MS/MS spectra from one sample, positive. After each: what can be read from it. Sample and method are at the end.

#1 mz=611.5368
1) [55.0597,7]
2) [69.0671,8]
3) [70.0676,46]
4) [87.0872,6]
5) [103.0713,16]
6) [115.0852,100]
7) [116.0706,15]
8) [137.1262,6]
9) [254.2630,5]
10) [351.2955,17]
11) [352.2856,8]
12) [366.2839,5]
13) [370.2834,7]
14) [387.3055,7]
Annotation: Ion C36H71N2O5+, likely [M+H]+ of C36H70N2O5; structure open. Likely class: Carboxylic acids and derivatives. Confidence 0.91. RT = 1775 s.
Peak formulas, by exact mass: 115.0852 = C5H11N2O+; 116.0706 = C5H10NO2+; 352.2856 = C21H38NO3+; 387.3055 = C22H43O5+
Structure candidates for C36H70N2O5 [M+H]+, most likely first: CCCCCCCCCCCCCC(CC(=O)NC(CCCN)C(=O)O)OC(=O)CCCCCCCCCCCC(C)C (in silico) 0.08; CC(C)CCCCCCCCCCCC(=O)OC(CCCCCCCCCCC(C)C)CC(=O)NC(CCCN)C(=O)O (in silico) 0.03; none of these 0.89

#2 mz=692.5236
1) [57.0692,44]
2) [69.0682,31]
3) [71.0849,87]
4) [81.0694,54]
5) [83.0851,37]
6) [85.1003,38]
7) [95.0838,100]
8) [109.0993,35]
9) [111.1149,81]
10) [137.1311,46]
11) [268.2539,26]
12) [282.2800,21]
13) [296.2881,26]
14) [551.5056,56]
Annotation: Level 3: PE 32:0 | C37H74NO8P | [M+H]+. RT = 2045 s.
Peak formulas, by exact mass: 57.0692 = C4H9+; 69.0682 = C5H9+; 71.0849 = C5H11+; 81.0694 = C6H9+; 83.0851 = C6H11+; 85.1003 = C6H13+; 95.0838 = C7H11+; 109.0993 = C8H13+; 111.1149 = C8H15+; 137.1311 = C10H17+; 282.2800 = C18H36NO+; 551.5056 = C35H67O4+

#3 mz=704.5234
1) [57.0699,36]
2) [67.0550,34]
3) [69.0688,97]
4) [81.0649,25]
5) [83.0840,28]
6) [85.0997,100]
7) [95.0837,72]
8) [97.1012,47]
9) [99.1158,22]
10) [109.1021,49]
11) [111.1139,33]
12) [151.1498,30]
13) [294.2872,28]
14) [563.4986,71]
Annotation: Level 3: PE 33:1 | C38H74NO8P | [M+H]+. RT = 1744 s.
Peak formulas, by exact mass: 57.0699 = C4H9+; 67.0550 = C5H7+; 69.0688 = C5H9+; 83.0840 = C6H11+; 85.0997 = C6H13+; 95.0837 = C7H11+; 97.1012 = C7H13+; 99.1158 = C7H15+; 109.1021 = C8H13+; 563.4986 = C36H67O4+

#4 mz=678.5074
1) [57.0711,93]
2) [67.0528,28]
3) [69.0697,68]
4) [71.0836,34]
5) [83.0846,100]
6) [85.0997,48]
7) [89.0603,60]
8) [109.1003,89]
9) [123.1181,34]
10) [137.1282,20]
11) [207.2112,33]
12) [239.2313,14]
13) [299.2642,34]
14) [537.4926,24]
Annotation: Composition C36H73NO8P+; not identified further. Likely class: Glycerophospholipids. Confidence 1.00. RT = 1763 s.
Peak formulas, by exact mass: 57.0711 = C4H9+; 67.0528 = C5H7+; 69.0697 = C5H9+; 71.0836 = C5H11+; 83.0846 = C6H11+; 85.0997 = C6H13+; 109.1003 = C8H13+; 123.1181 = C9H15+; 207.2112 = C15H27+; 537.4926 = C34H65O4+

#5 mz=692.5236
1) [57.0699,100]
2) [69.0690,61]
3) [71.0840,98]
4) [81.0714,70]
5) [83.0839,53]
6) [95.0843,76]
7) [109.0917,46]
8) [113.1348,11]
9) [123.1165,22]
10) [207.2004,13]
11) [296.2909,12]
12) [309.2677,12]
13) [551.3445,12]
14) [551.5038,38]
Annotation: Lipid: PE 32:0 (C37H74NO8P, [M+H]+). RT = 1758 s.
Peak formulas, by exact mass: 57.0699 = C4H9+; 69.0690 = C5H9+; 71.0840 = C5H11+; 81.0714 = C6H9+; 83.0839 = C6H11+; 95.0843 = C7H11+; 123.1165 = C9H15+; 296.2909 = C19H38NO+; 551.5038 = C35H67O4+

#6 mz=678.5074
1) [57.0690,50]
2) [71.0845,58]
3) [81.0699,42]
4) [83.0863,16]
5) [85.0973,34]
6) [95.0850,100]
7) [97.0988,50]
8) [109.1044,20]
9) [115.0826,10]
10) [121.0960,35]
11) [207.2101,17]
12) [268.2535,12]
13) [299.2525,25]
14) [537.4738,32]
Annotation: Composition C36H73NO8P+; not identified further. Likely class: Glycerophospholipids. Confidence 1.00. RT = 1723 s.
Peak formulas, by exact mass: 57.0690 = C4H9+; 71.0845 = C5H11+; 81.0699 = C6H9+; 83.0863 = C6H11+; 95.0850 = C7H11+; 207.2101 = C15H27+

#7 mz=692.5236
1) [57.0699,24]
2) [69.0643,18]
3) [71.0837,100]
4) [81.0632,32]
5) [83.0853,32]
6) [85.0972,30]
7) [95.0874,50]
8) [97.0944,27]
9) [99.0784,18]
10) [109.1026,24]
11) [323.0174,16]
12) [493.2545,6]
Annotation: Composition C37H75NO8P+; not identified further. Likely class: Glycerophospholipids. Confidence 0.95. RT = 2019 s.
Peak formulas, by exact mass: 57.0699 = C4H9+; 71.0837 = C5H11+; 83.0853 = C6H11+; 99.0784 = C6H11O+; 109.1026 = C8H13+

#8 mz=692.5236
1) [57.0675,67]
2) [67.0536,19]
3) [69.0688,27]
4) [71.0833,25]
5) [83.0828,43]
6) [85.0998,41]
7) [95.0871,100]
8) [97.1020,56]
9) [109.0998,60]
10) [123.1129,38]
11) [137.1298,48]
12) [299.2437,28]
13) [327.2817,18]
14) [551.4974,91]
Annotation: [M+H]+ of PE 32:0, C37H74NO8P (rule-based lipid annotation). Sum composition; the individual chains are not resolved. RT = 1703 s.
Peak formulas, by exact mass: 67.0536 = C5H7+; 69.0688 = C5H9+; 85.0998 = C6H13+; 95.0871 = C7H11+; 97.1020 = C7H13+; 109.0998 = C8H13+

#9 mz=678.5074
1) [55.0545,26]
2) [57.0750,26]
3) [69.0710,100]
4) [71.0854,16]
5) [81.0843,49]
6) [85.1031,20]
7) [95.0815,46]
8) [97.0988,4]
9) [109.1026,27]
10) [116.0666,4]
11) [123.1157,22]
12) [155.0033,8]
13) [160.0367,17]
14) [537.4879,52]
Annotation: PE 31:0, C36H72NO8P, [M+H]+; phosphatidylethanolamine by its class-specific fragments. Sum composition; the individual chains are not resolved. RT = 1761 s.
Peak formulas, by exact mass: 55.0545 = C4H7+; 69.0710 = C5H9+; 71.0854 = C5H11+; 109.1026 = C8H13+; 123.1157 = C9H15+; 160.0367 = C2H11NO5P+; 537.4879 = C34H65O4+

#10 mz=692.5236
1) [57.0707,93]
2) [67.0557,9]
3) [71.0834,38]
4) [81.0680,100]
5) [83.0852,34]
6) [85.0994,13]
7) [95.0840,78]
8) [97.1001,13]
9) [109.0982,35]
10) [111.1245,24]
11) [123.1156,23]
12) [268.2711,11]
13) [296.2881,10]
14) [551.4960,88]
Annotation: phosphatidylethanolamine; PE 32:0; C37H74NO8P; [M+H]+. Only the total of carbons and double bonds is known. RT = 1716 s.
Peak formulas, by exact mass: 57.0707 = C4H9+; 67.0557 = C5H7+; 81.0680 = C6H9+; 83.0852 = C6H11+; 85.0994 = C6H13+; 95.0840 = C7H11+; 97.1001 = C7H13+; 123.1156 = C9H15+

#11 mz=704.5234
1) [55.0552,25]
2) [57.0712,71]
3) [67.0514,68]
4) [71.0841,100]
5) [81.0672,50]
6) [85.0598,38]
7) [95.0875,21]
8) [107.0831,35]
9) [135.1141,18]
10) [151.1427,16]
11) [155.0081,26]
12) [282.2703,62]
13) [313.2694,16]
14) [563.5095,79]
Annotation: PE 33:1, C38H74NO8P, [M+H]+; phosphatidylethanolamine by its class-specific fragments. RT = 1758 s.
Peak formulas, by exact mass: 55.0552 = C4H7+; 57.0712 = C4H9+; 71.0841 = C5H11+; 563.5095 = C33H72O4P+

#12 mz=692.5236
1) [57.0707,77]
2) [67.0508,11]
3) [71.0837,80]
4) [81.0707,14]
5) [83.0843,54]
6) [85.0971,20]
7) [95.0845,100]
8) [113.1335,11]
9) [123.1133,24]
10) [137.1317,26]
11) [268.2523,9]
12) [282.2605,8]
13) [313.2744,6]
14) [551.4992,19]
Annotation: Composition C37H75NO8P+; not identified further. Confidence 1.00. RT = 2047 s.
Peak formulas, by exact mass: 57.0707 = C4H9+; 71.0837 = C5H11+; 81.0707 = C6H9+; 83.0843 = C6H11+; 95.0845 = C7H11+; 113.1335 = C8H17+; 137.1317 = C10H17+; 313.2744 = C19H37O3+; 551.4992 = C35H67O4+

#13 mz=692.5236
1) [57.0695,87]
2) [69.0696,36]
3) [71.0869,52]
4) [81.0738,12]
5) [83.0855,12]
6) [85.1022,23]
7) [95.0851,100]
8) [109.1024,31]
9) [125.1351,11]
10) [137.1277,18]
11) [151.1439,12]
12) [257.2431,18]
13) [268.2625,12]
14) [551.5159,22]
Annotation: Composition C37H75NO8P+; not identified further. Likely class: Glycerophospholipids. Confidence 1.00. RT = 1744 s.
Peak formulas, by exact mass: 57.0695 = C4H9+; 69.0696 = C5H9+; 71.0869 = C5H11+; 83.0855 = C6H11+; 85.1022 = C6H13+; 95.0851 = C7H11+; 109.1024 = C8H13+; 268.2625 = C17H34NO+

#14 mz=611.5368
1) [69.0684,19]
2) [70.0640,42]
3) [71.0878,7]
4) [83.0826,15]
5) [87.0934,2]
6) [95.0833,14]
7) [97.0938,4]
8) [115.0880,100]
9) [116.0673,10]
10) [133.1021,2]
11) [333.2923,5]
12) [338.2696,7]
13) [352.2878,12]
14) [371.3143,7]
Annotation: Ion C36H71N2O5+, likely [M+H]+ of C36H70N2O5; structure open. Likely class: Carboxylic acids and derivatives. Confidence 0.95. RT = 1787 s.
Peak formulas, by exact mass: 69.0684 = C5H9+; 70.0640 = C4H8N+; 115.0880 = C5H11N2O+; 333.2923 = C21H37N2O+; 338.2696 = C20H36NO3+; 352.2878 = C21H38NO3+; 371.3143 = C22H43O4+
Structure candidates for C36H70N2O5 [M+H]+, most likely first: CCCCCCCCCCCCCCCC(=O)OC(CCCCCCC)CCCCCCC(=O)NC(CCCN)C(=O)O 0.09; CCCCCCCCCCCCCCCC(=O)OC(CCCCCCCCCCCC)CC(=O)NC(CCCN)C(=O)O (in silico) 0.06; none of these 0.85

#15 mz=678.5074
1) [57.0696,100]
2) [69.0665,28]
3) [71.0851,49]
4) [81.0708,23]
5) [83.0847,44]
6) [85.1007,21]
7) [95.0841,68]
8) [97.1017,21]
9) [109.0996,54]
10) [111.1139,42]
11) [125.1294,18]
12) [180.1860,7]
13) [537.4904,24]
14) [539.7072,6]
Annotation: Composition C36H73NO8P+; not identified further. Likely class: Glycerophospholipids. Confidence 1.00. RT = 1751 s.
Peak formulas, by exact mass: 57.0696 = C4H9+; 71.0851 = C5H11+; 81.0708 = C6H9+; 83.0847 = C6H11+; 85.1007 = C6H13+; 95.0841 = C7H11+; 97.1017 = C7H13+; 109.0996 = C8H13+; 537.4904 = C34H65O4+

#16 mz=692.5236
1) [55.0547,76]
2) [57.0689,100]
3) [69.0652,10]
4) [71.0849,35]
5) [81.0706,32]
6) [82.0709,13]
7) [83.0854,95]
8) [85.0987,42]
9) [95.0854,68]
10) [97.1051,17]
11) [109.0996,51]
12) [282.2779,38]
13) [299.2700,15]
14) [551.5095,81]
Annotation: Fragments are those of a phosphatidylethanolamine. Mass fits PE 32:0, C37H74NO8P, as [M+H]+. RT = 1771 s.
Peak formulas, by exact mass: 55.0547 = C4H7+; 57.0689 = C4H9+; 71.0849 = C5H11+; 81.0706 = C6H9+; 83.0854 = C6H11+; 95.0854 = C7H11+; 109.0996 = C8H13+; 282.2779 = C18H36NO+; 299.2700 = C22H35+

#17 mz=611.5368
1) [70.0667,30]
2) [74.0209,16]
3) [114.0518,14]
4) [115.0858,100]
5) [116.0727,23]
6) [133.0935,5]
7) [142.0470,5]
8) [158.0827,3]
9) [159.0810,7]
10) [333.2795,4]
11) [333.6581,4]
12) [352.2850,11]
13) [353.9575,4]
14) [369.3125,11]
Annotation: Ion C36H71N2O5+, likely [M+H]+ of C36H70N2O5; structure open. Likely class: Carboxylic acids and derivatives. Confidence 0.94. RT = 1773 s.
Peak formulas, by exact mass: 70.0667 = C4H8N+; 115.0858 = C5H11N2O+; 159.0810 = C11H11O+; 352.2850 = C21H38NO3+; 369.3125 = C21H41N2O3+
Structure candidates for C36H70N2O5 [M+H]+, most likely first: CCCCCCCCCCCCCCCC(=O)OC(CCCCCCC)CCCCCCC(=O)NC(CCCN)C(=O)O 0.09; CCCCCCCCCCCCCCCC(=O)OC(CCCCCCCCCCCC)CC(=O)NC(CCCN)C(=O)O (in silico) 0.06; none of these 0.85

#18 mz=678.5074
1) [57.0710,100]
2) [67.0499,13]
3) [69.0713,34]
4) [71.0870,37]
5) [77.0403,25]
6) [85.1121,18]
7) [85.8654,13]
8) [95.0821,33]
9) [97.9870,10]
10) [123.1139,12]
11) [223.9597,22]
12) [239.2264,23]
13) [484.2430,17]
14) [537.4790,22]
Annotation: Composition C36H73NO8P+; not identified further. Confidence 1.00. RT = 2048 s.
Peak formulas, by exact mass: 57.0710 = C4H9+; 69.0713 = C5H9+; 71.0870 = C5H11+; 77.0403 = C6H5+; 97.9870 = C3NO3+

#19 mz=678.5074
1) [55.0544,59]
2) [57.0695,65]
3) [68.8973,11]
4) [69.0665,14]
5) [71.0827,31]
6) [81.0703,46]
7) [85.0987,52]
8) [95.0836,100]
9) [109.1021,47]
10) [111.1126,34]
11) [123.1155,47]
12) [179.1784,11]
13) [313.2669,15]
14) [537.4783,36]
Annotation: Composition C36H73NO8P+; not identified further. Likely class: Glycerophospholipids. Confidence 0.96. RT = 1735 s.
Peak formulas, by exact mass: 55.0544 = C4H7+; 57.0695 = C4H9+; 81.0703 = C6H9+; 95.0836 = C7H11+; 109.1021 = C8H13+; 123.1155 = C9H15+; 179.1784 = C13H23+

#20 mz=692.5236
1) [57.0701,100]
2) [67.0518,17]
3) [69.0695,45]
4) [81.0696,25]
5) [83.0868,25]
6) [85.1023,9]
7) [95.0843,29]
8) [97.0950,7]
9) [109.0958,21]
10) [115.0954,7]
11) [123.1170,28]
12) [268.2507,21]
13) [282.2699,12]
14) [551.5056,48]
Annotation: phosphatidylethanolamine; PE 32:0; C37H74NO8P; [M+H]+. Sum composition; the individual chains are not resolved. RT = 1756 s.
Peak formulas, by exact mass: 57.0701 = C4H9+; 69.0695 = C5H9+; 81.0696 = C6H9+; 83.0868 = C6H11+; 85.1023 = C6H13+; 95.0843 = C7H11+; 123.1170 = C9H15+; 551.5056 = C35H67O4+

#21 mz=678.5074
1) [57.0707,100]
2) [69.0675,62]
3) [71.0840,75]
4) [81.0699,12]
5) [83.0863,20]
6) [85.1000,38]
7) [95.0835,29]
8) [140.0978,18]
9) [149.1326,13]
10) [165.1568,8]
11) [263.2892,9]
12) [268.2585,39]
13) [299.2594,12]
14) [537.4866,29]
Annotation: Composition C36H73NO8P+; not identified further. Likely class: Glycerophospholipids. Confidence 0.98. RT = 2034 s.
Peak formulas, by exact mass: 57.0707 = C4H9+; 71.0840 = C5H11+; 81.0699 = C6H9+; 83.0863 = C6H11+; 85.1000 = C6H13+; 95.0835 = C7H11+; 149.1326 = C11H17+; 299.2594 = C18H35O3+; 537.4866 = C34H65O4+

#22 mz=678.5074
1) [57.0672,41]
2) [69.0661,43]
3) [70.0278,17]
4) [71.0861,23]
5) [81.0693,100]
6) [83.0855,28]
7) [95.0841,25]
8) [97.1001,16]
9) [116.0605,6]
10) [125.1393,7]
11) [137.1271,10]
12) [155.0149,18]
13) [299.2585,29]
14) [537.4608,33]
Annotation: Ion C36H73NO8P+, likely [M+H]+ of C36H72NO8P; structure open. Likely class: Glycerophospholipids. Confidence 1.00. RT = 2022 s.
Peak formulas, by exact mass: 70.0278 = C3H4NO+; 71.0861 = C5H11+; 81.0693 = C6H9+; 83.0855 = C6H11+; 95.0841 = C7H11+; 97.1001 = C7H13+; 299.2585 = C18H35O3+; 537.4608 = C30H66O5P+

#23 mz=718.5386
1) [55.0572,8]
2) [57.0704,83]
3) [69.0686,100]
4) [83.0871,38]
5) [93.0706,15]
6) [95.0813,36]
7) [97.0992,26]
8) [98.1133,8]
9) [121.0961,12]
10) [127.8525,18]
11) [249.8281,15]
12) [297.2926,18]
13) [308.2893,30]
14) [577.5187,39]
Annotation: phosphatidylethanolamine; PE 34:1; C39H76NO8P; [M+H]+. Sum composition; the individual chains are not resolved. RT = 2024 s.
Peak formulas, by exact mass: 57.0704 = C4H9+; 69.0686 = C5H9+; 83.0871 = C6H11+; 93.0706 = C7H9+; 97.0992 = C7H13+; 577.5187 = C37H69O4+

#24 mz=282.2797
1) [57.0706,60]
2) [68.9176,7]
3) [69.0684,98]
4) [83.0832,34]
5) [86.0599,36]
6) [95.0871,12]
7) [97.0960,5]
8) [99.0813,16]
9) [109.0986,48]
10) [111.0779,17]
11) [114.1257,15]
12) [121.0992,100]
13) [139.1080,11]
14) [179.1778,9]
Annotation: Composition C18H36NO+; not identified further. Possibly formed in the source. Confidence 0.94. RT = 1742 s.
Peak formulas, by exact mass: 57.0706 = C4H9+; 69.0684 = C5H9+; 86.0599 = C4H8NO+; 95.0871 = C7H11+; 99.0813 = C6H11O+; 114.1257 = C7H16N+; 121.0992 = C9H13+; 179.1778 = C13H23+

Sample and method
Organism: Streptomyces sp.
Instrument: 6530A Q-TOF LC/MS
Latitude and longitude as deposited: 18.06 N, 89.48 W
Strain: KL109B
Project: Mexican Actinobacterial Isolates
